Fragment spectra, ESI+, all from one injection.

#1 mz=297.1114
105.070 31 = C8H9+ loss of C10H8O4
107.049 44 = C7H7O+ loss of C11H10O3
123.044 38 = C7H7O2+ loss of C11H10O2
133.065 999 = C9H9O+ loss of C9H8O3
134.068 30
149.060 68 = C9H9O2+ loss of C9H8O2
165.054 100 = C9H9O3+ loss of C9H8O
261.093 23
278.089 21
279.101 94 = C18H15O3+ loss of H2O
297.111 228 = C18H17O4+ precursor
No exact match. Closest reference: Enterolactone, O=C1OCC(Cc2cccc(O)c2)C1Cc1cccc(O)c1 ([M+H-H2O]+ 281.1172), shifted by +15.9949 (+O). (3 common, 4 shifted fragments) That gives C18H17O4+. Likely change: an extra oxygen (hydroxylated or oxidized form). Retention time: 216 s.

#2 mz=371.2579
81.070 187 = C6H9+
84.081 171
93.070 163 = C7H9+
95.086 192 = C7H11+
105.070 147 = C8H9+
107.086 214 = C8H11+
121.102 155 = C9H13+
123.080 369 = C8H11O+
131.086 78 = C10H11+
133.101 96 = C10H13+
145.102 202 = C11H13+
147.118 163 = C11H15+
157.102 211 = C12H13+
159.118 166 = C12H15+
161.132 71 = C12H17+
173.133 166
175.112 90 = C12H15O+ loss of C12H20O2
183.117 94 = C14H15+ loss of C10H20O3
185.133 99 = C14H17+ loss of C10H18O3
197.132 162 = C15H17+ loss of C9H18O3
211.149 261 = C16H19+ loss of C8H16O3
213.165 82
225.163 88 = C17H21+ loss of C7H14O3
245.155 77
253.196 77
317.225 80 = C24H29+ loss of 3 H2O
335.236 301 = C24H31O+ loss of 2 H2O
353.247 999 = C24H33O2+ loss of H2O
Precursor ion composition C24H35O3+; no structure assigned. Retention time: 221 s.

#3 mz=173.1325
67.054 168 = C5H7+ loss of C8H10
81.070 43 = C6H9+ loss of C7H8
84.081 23
86.956 19
91.054 39 = C7H7+ loss of C6H10
95.086 40 = C7H11+ loss of C6H6
99.003 28
103.054 31 = C8H7+ loss of C5H10
105.070 29 = C8H9+ loss of C5H8
109.065 37
109.101 198 = C8H13+ loss of C5H4
111.115 22
117.070 115 = C9H9+ loss of C4H8
119.086 39 = C9H11+ loss of C4H6
122.019 182
129.070 51 = C10H9+ loss of C3H8
131.085 596 = C10H11+ loss of C3H6
132.003 90
143.085 26 = C11H11+ loss of C2H6
145.065 96
145.101 257 = C11H13+ loss of C2H4
148.977 25
149.941 91
150.014 302
158.109 130 = C12H14+•
173.132 999 = C13H17+ precursor
Ion formula C13H17+; adduct and structure open. Confidence 0.98. Retention time: 241 s.
Candidates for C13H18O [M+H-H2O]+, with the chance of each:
  0.03 1,4,4-trimethyl-2,3-dihydronaphthalen-1-ol, CC1(C)CCC(C)(O)c2ccccc21
  0.03 2-(5,6,7,8-tetrahydronaphthalen-2-yl)propan-2-ol, CC(C)(O)c1ccc2c(c1)CCCC2
  0.03 4-(4-propan-2-ylphenyl)but-3-en-2-ol, CC(O)C=Cc1ccc(C(C)C)cc1
  0.03 2,2,3,3-tetramethyl-1H-inden-1-ol, CC1(C)c2ccccc2C(O)C1(C)C
  0.88 something else

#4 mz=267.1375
69.070 47 = C5H9+ loss of C13H10O2
79.054 34
81.070 54 = C6H9+ loss of C12H10O2
84.081 53
91.054 38
95.086 41 = C7H11+ loss of C11H8O2
107.049 999 = C7H7O+ loss of C11H12O
109.101 36
112.076 261
121.065 120 = C8H9O+ loss of C10H10O
123.080 30
127.038 32
131.085 36
133.064 254 = C9H9O+ loss of C9H10O
140.070 320
147.080 246 = C10H11O+ loss of C8H8O
149.097 40
159.080 111 = C11H11O+ loss of C7H8O
159.118 31
166.050 55
173.096 59 = C12H13O+ loss of C6H6O
203.144 52
211.148 34
220.168 39
222.112 181
238.181 41
245.072 31
267.140 142 = C18H19O2+ precursor
Ion formula C18H19O2+; adduct and structure open. Confidence 0.93. Retention time: 222 s.

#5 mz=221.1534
67.055 89 = C5H7+ loss of C9H14O2
79.054 168 = C6H7+ loss of C8H14O2
81.070 312 = C6H9+ loss of C8H12O2
91.055 179 = C7H7+ loss of C7H14O2
93.070 369 = C7H9+ loss of C7H12O2
95.085 321 = C7H11+ loss of C7H10O2
105.070 359 = C8H9+ loss of C6H12O2
107.086 228 = C8H11+ loss of C6H10O2
109.065 406 = C7H9O+ loss of C7H12O
111.081 84 = C7H11O+ loss of C7H10O
119.086 380 = C9H11+ loss of C5H10O2
121.101 169 = C9H13+ loss of C5H8O2
123.080 249 = C8H11O+ loss of C6H10O
133.101 270 = C10H13+ loss of C4H8O2
135.080 87 = C9H11O+ loss of C5H10O
137.096 62 = C9H13O+ loss of C5H8O
143.086 79 = C11H11+ loss of C3H10O2
147.117 170 = C11H15+ loss of C3H6O2
157.101 76 = C12H13+ loss of C2H8O2
159.117 133 = C12H15+ loss of C2H6O2
161.060 75
161.133 463 = C12H17+ loss of C2H4O2
175.028 72
175.148 421 = C13H19+ loss of CH2O2
185.132 513 = C14H17+ loss of 2 H2O
193.159 443 = C13H21O+ loss of CO
203.143 709 = C14H19O+ loss of H2O
221.153 999 = C14H21O2+ precursor
Ion formula C14H21O2+; adduct and structure open. Confidence 0.99. Retention time: 229 s.

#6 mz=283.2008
82.065 783 = C5H8N+
84.081 999 = C5H10N+ loss of C10H17NO3
98.060 119 = C5H8NO+ loss of C10H19NO2
130.086 240 = C6H12NO2+ loss of C9H15NO
137.060 20
147.080 50 = C10H11O+ loss of C5H16N2O2
149.060 213 = C9H9O2+ loss of C6H18N2O
154.122 83 = C9H16NO+ loss of C6H11NO2
156.138 86 = C9H18NO+ loss of C6H9NO2
168.138 41 = C10H18NO+ loss of C5H9NO2
173.096 154 = C12H13O+ loss of C3H14N2O2
202.159 83 = C14H20N+ loss of CH7NO3
219.186 292 = C14H23N2+ loss of CH2O2 + H2O
237.196 508 = C14H25N2O+ loss of CH2O2
283.201 377 = C15H27N2O3+ precursor
Ion formula C15H27N2O3+; adduct and structure open. Class: Carboxylic acids and derivatives. Confidence 0.96. Retention time: 217 s.

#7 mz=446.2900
56.050 211 = C3H6N+
61.011 51 = C2H5S+
67.054 36
74.060 37
81.070 173 = C6H9+
83.086 38
85.101 41 = C6H13+
91.054 48 = C7H7+
93.070 45 = C7H9+
95.085 146 = C7H11+
102.055 261 = C4H8NO2+
104.053 639 = C4H10NS+
107.086 56 = C8H11+
109.101 62 = C8H13+
113.096 56 = C7H13O+
118.086 53 = C5H12NO2+
121.101 36
124.076 74 = C7H10NO+
131.087 50
133.032 707 = C5H9O2S+
133.101 39
136.062 614
142.086 57 = C7H12NO2+
150.058 999 = C5H12NO2S+
151.060 38
159.117 36
160.096 271 = C7H14NO3+
279.230 57
C23H44NO5S+; most likely C23H43NO5S as [M+H]+. No structure assigned. Class: Carboxylic acids and derivatives. Confidence 0.92. Retention time: 232 s.

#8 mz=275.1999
55.055 64 = C4H7+
67.055 113 = C5H7+
79.054 59 = C6H7+ loss of C12H20O2
81.070 107 = C6H9+ loss of C12H18O2
91.054 158 = C7H7+ loss of C11H20O2
93.070 105 = C7H9+ loss of C11H18O2
95.086 126 = C7H11+ loss of C11H16O2
105.070 194 = C8H9+ loss of C10H18O2
107.085 87 = C8H11+ loss of C10H16O2
109.101 66 = C8H13+ loss of C10H14O2
117.070 61 = C9H9+ loss of C9H18O2
119.086 204 = C9H11+ loss of C9H16O2
121.101 80 = C9H13+ loss of C9H14O2
131.086 80 = C10H11+ loss of C8H16O2
133.101 192 = C10H13+ loss of C8H14O2
135.117 33 = C10H15+ loss of C8H12O2
145.101 109 = C11H13+ loss of C7H14O2
147.117 196 = C11H15+ loss of C7H12O2
149.096 61 = C10H13O+ loss of C8H14O
159.117 104 = C12H15+ loss of C6H12O2
161.096 37 = C11H13O+ loss of C7H14O
161.132 73 = C12H17+ loss of C6H10O2
173.132 35 = C13H17+ loss of C5H10O2
177.127 63 = C12H17O+ loss of C6H10O
187.112 32 = C13H15O+ loss of C5H12O
215.180 34 = C16H23+ loss of C2H4O2
257.189 90 = C18H25O+ loss of H2O
275.200 999 = C18H27O2+ precursor
Ion formula C18H27O2+; adduct and structure open. Class: Fatty Acyls. Confidence 1.00. Retention time: 233 s.

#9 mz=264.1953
51.970 12
55.055 82 = C4H7+
59.049 16
65.927 10
67.054 23 = C5H7+ loss of C11H19NO2
69.070 19 = C5H9+ loss of C11H17NO2
70.065 21 = C4H8N+ loss of C12H18O2
81.034 13
81.070 18
83.049 26 = C5H7O+ loss of C11H19NO
84.081 13
91.054 13
93.070 12
95.086 21 = C7H11+ loss of C9H15NO2
99.130 11
101.060 156 = C5H9O2+ loss of C11H17N
107.086 27 = C8H11+ loss of C8H15NO2
121.101 62 = C9H13+ loss of C7H13NO2
122.071 20
131.085 15
135.117 24 = C10H15+ loss of C6H11NO2
164.143 462 = C11H18N+ loss of C5H8O2
165.147 28
185.132 14
245.152 13
264.195 999 = C16H26NO2+ precursor
Ion formula C16H26NO2+; adduct and structure open. Confidence 0.99. Retention time: 217 s.

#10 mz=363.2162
81.070 50 = C6H9+
91.054 62 = C7H7+
93.070 25
95.085 46 = C7H11+
105.070 145 = C8H9+
107.085 31
119.085 69 = C9H11+
133.101 29
135.080 24
137.060 28
145.101 23
147.117 402 = C11H15+
148.120 23
151.075 27
157.101 38
165.127 34
175.112 999 = C12H15O+ loss of C9H16O4
176.115 43
177.127 38
189.127 36
193.122 733 = C12H17O2+ loss of C9H14O3
194.125 40
281.190 23
299.201 33
327.196 52 = C21H27O3+ loss of 2 H2O
345.206 465 = C21H29O4+ loss of H2O
346.209 47
363.217 462 = C21H31O5+ precursor
Ion formula C21H31O5+; adduct and structure open. Confidence 1.00. Retention time: 219 s.

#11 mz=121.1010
53.039 32
55.055 61 = C4H7+ loss of C5H6
67.055 171 = C5H7+ loss of C4H6
79.054 547 = C6H7+ loss of C3H6
91.054 115 = C7H7+ loss of C2H6
93.070 999 = C7H9+ loss of C2H4
94.073 34
95.049 22
97.007 48
103.054 33
105.070 78 = C8H9+ loss of CH4
119.086 25
121.101 700 = C9H13+ precursor
Ion formula C9H13+; adduct and structure open. May be an in-source fragment. Confidence 1.00. Retention time: 223 s.

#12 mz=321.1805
55.055 109 = C4H7+
81.070 24
83.086 190 = C6H11+
95.086 32
108.081 548 = C7H10N+
126.091 392 = C7H12NO+ loss of C10H13NO3
134.096 47 = C9H12N+ loss of C8H13NO4
136.076 173 = C8H10NO+ loss of C9H15NO3
150.091 762 = C9H12NO+ loss of C8H13NO3
151.095 35
168.102 999 = C9H14NO2+ loss of C8H11NO2
169.105 34
178.086 561 = C10H12NO2+ loss of C7H13NO2
179.090 31
196.097 279 = C10H14NO3+ loss of C7H11NO
233.166 47
261.157 38
275.175 345 = C16H23N2O2+ loss of CH2O2
285.159 39
293.185 75 = C16H25N2O3+ loss of CO
303.169 214 = C17H23N2O3+ loss of H2O
304.173 23
321.179 67 = C17H25N2O4+ precursor
C17H25N2O4+; most likely C17H24N2O4 as [M+H]+. No structure assigned. Confidence 0.92. Retention time: 221 s.

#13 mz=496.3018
60.081 23
86.096 162 = C5H12N+
104.107 228 = C5H14NO+
125.000 58 = C2H6O4P+
184.073 999 = C5H15NO4P+
496.298 32 = C23H47NO8P+ precursor
Lipid PC 15:0 (C23H46NO8P, [M+H]+); chains and positions are not fixed. Confidence 0.95. Retention time: 220 s.

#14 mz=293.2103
55.055 209 = C4H7+
67.055 289 = C5H7+
69.070 138 = C5H9+
79.054 165 = C6H7+
81.070 317 = C6H9+
83.086 164 = C6H11+
93.070 234 = C7H9+
95.049 453 = C6H7O+ loss of C12H22O2
95.086 348 = C7H11+ loss of C11H18O3
107.085 206 = C8H11+ loss of C10H18O3
108.081 140
109.065 134 = C7H9O+ loss of C11H20O2
109.101 172 = C8H13+ loss of C10H16O3
119.085 215 = C9H11+ loss of C9H18O3
121.101 214 = C9H13+ loss of C9H16O3
131.085 164 = C10H11+ loss of C8H18O3
135.116 141 = C10H15+ loss of C8H14O3
137.096 144 = C9H13O+ loss of C9H16O2
149.096 218 = C10H13O+ loss of C8H16O2
151.112 630 = C10H15O+ loss of C8H14O2
159.117 152 = C12H15+ loss of C6H14O3
163.111 282 = C11H15O+ loss of C7H14O2
168.102 390
177.128 155 = C12H17O+ loss of C6H12O2
223.133 148 = C13H19O3+ loss of C5H10
251.124 296
275.201 481 = C18H27O2+ loss of H2O
293.209 999 = C18H29O3+ precursor
Ion formula C18H29O3+; adduct and structure open. Class: Fatty Acyls. Confidence 1.00. Retention time: 242 s.

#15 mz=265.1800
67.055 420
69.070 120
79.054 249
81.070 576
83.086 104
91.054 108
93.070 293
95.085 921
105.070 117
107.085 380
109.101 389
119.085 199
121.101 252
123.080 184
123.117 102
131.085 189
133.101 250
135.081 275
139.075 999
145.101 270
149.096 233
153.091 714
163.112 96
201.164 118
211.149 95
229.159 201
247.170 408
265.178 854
Unassigned. Retention time: 224 s.

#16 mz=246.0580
81.070 9
105.070 10
119.085 10
121.102 11
131.086 14 = C10H11+ loss of C3HNO2S
145.065 39 = C10H9O+ loss of C3H3NOS
145.101 37
159.081 56 = C11H11O+ loss of C2HNOS
159.117 14
160.075 11
167.070 11
172.075 13 = C11H10NO+ loss of C2H2OS
173.084 56 = C11H11NO+•
176.053 40 = C10H10NS+ loss of C3H2O2
184.075 11
186.091 19 = C12H12NO+ loss of COS
199.147 16
200.071 10
201.036 39 = C12H9OS+ loss of CH3NO
203.053 20 = C12H11OS+ loss of HNCO
204.048 221 = C11H10NOS+ loss of C2H2O
212.071 314 = C13H10NO2+ loss of H2S
213.078 81 = C13H11NO2+•
228.048 237 = C13H10NOS+ loss of H2O
229.031 16 = C13H9O2S+ loss of NH3
246.058 999 = C13H12NO2S+ precursor
Ion formula C13H12NO2S+; adduct and structure open. Confidence 1.00. Retention time: 234 s.

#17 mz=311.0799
68.050 65
92.049 60 = C6H6N+
108.044 413 = C6H6NO+
110.060 19 = C6H8NO+
127.050 26 = C5H7N2O2+ loss of C7H8N2O2S
154.061 40 = C6H8N3O2+ loss of C6H7NO2S
155.069 55
156.011 739 = C6H6NO2S+ loss of C6H9N3O2
156.077 927 = C6H10N3O2+ loss of C6H5NO2S
157.081 22
173.058 40
218.023 134 = C6H8N3O4S+ loss of C6H7N
230.079 37
245.103 198 = C12H13N4O2+ loss of H2O2S
311.080 999 = C12H15N4O4S+ precursor
Level 2: Sulfadimethoxine | C12H14N4O4S | [M+H]+ | COc1cc(NS(=O)(=O)c2ccc(N)cc2)nc(OC)n1 Ambiguous: Sulfadoxine (COc1ncnc(NS(=O)(=O)c2ccc(N)cc2)c1OC) fits too. Class: Benzenoids / Benzene and substituted derivatives. Retention time: 218 s.

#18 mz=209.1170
67.055 166 = C5H7+ loss of C7H10O3
69.070 38 = C5H9+ loss of C7H8O3
79.054 41 = C6H7+ loss of C6H10O3
81.070 300 = C6H9+ loss of C6H8O3
83.049 126 = C5H7O+ loss of C7H10O2
93.070 203 = C7H9+ loss of C5H8O3
95.085 84 = C7H11+ loss of C5H6O3
97.065 39 = C6H9O+ loss of C6H8O2
99.044 120 = C5H7O2+ loss of C7H10O
107.049 72 = C7H7O+ loss of C5H10O2
107.085 116 = C8H11+ loss of C4H6O3
111.044 443 = C6H7O2+ loss of C6H10O
111.080 150 = C7H11O+ loss of C5H6O2
117.069 37 = C9H9+ loss of C3H8O3
119.085 72 = C9H11+ loss of C3H6O3
121.101 37 = C9H13+ loss of C3H4O3
125.060 173 = C7H9O2+ loss of C5H8O
131.085 122 = C10H11+ loss of C2H6O3
135.116 148 = C10H15+ loss of C2H2O3
145.101 190 = C11H13+ loss of CH2O2 + H2O
149.059 98 = C9H9O2+ loss of C3H8O
149.096 311 = C10H13O+ loss of C2H4O2
163.112 345 = C11H15O+ loss of CH2O2
164.106 66
173.096 155 = C12H13O+ loss of 2 H2O
181.122 85 = C11H17O2+ loss of CO
191.106 812 = C12H15O2+ loss of H2O
209.117 999 = C12H17O3+ precursor
Ion formula C12H17O3+; adduct and structure open. Confidence 1.00. Retention time: 211 s.

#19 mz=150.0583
56.050 999 = C3H6N+ loss of C2H6O2S
61.011 357 = C2H5S+ loss of C3H7NO2
67.055 80
69.070 22
74.024 66 = C2H4NO2+ loss of C3H8S
74.060 96 = C3H8NO+ loss of C2H4OS
79.054 117
81.070 152
87.026 121 = C4H7S+ loss of CH5NO2
91.054 94
93.070 203
95.049 73
95.086 61
102.055 269 = C4H8NO2+ loss of CH4S
103.054 23
104.053 889 = C4H10NS+ loss of CH2O2
105.070 83
107.085 110
121.065 68
121.102 75
122.020 56
123.081 22
128.020 33
131.049 23
131.086 22
133.032 611 = C5H9O2S+ loss of NH3
133.101 29
150.055 41
[M+H]+ of C5H11NO2S. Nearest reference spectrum Methionine, CSCCC(N)C(=O)O; the fit is partial, so an isomer is as likely. (Carboxylic acids and derivatives). Retention time: 216 s.

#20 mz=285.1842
81.070 60 = C6H9+
83.086 17 = C6H11+
86.097 20
95.086 50 = C7H11+ loss of C12H14O2
105.070 47 = C8H9+ loss of C11H16O2
119.086 23 = C9H11+ loss of C10H14O2
131.085 58 = C10H11+ loss of C9H14O2
133.101 28 = C10H13+ loss of C9H12O2
138.091 17
143.085 26 = C11H11+ loss of C8H14O2
145.101 58 = C11H13+ loss of C8H12O2
147.117 29 = C11H15+ loss of C8H10O2
151.075 19 = C9H11O2+ loss of C10H14
155.085 103 = C12H11+ loss of C7H14O2
157.101 51 = C12H13+ loss of C7H12O2
159.117 47 = C12H15+ loss of C7H10O2
171.117 45 = C13H15+ loss of C6H10O2
173.133 17
183.117 82 = C14H15+ loss of C5H10O2
185.132 19 = C14H17+ loss of C5H8O2
197.132 64 = C15H17+ loss of C4H8O2
211.148 197 = C16H19+ loss of C3H6O2
213.164 64 = C16H21+ loss of C3H4O2
229.122 19 = C15H17O2+ loss of C4H8
239.179 430 = C18H23+ loss of CH2O2
243.137 21 = C16H19O2+ loss of C3H6
267.174 68 = C19H23O+ loss of H2O
285.185 999 = C19H25O2+ precursor
Ion formula C19H25O2+; adduct and structure open. Confidence 1.00. Retention time: 235 s.

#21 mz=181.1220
55.018 215 = C3H3O+ loss of C8H14O
56.965 128
67.055 303 = C5H7+ loss of C6H10O2
79.054 290 = C6H7+ loss of C5H10O2
81.070 284 = C6H9+ loss of C5H8O2
83.049 482 = C5H7O+ loss of C6H10O
91.054 186 = C7H7+ loss of C4H10O2
93.070 576 = C7H9+ loss of C4H8O2
95.049 126 = C6H7O+ loss of C5H10O
97.065 123 = C6H9O+ loss of C5H8O
107.049 94 = C7H7O+ loss of C4H10O
107.085 246 = C8H11+ loss of C3H6O2
111.044 142 = C6H7O2+ loss of C5H10
111.080 674 = C7H11O+ loss of C4H6O
117.070 112 = C9H9+ loss of C2H8O2
119.085 225 = C9H11+ loss of C2H6O2
120.081 214
121.065 57 = C8H9O+ loss of C3H8O
121.089 133
121.101 465 = C9H13+ loss of C2H4O2
135.081 140 = C9H11O+ loss of C2H6O
135.116 372 = C10H15+ loss of CH2O2
138.091 249
140.068 121
145.101 218 = C11H13+ loss of 2 H2O
162.092 60
163.111 540 = C11H15O+ loss of H2O
181.123 999 = C11H17O2+ precursor
Formula C11H16O2 ([M+H]+), rings plus double bonds: 4. No structure assigned. Retention time: 212 s.

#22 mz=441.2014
72.081 30
95.085 25
145.028 241 = C9H5O2+
177.054 999 = C10H9O3+
178.057 45
248.127 48 = C14H18NO3+ loss of C10H11NO3
265.155 231 = C14H21N2O3+ loss of C10H8O3
291.135 21
Level 3: C24H28N2O6 | [M+H]+ | Diferuloyl putrescine or isomer | COc1cc(C=CC(=O)NCCCCNC(=O)C=Cc2ccc(O)c(OC)c2)ccc1O. (Benzenoids > Phenols). Retention time: 228 s.

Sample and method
Organism: Mus musculus
MS platform: Q Exactive
Treatment: MV
Time: post stress
Material: stool
Latitude and longitude as deposited: 42.06 N, 87.67 W
Extract: methanol-water (1:1)
Sleep: sleep deprivation
Method: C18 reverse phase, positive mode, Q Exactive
Strain: C57BL/6N
Dataset: ONR Primary - Stool
Tags: sleep, GNPS, ONR, Stool, Metabolomics
MassIVE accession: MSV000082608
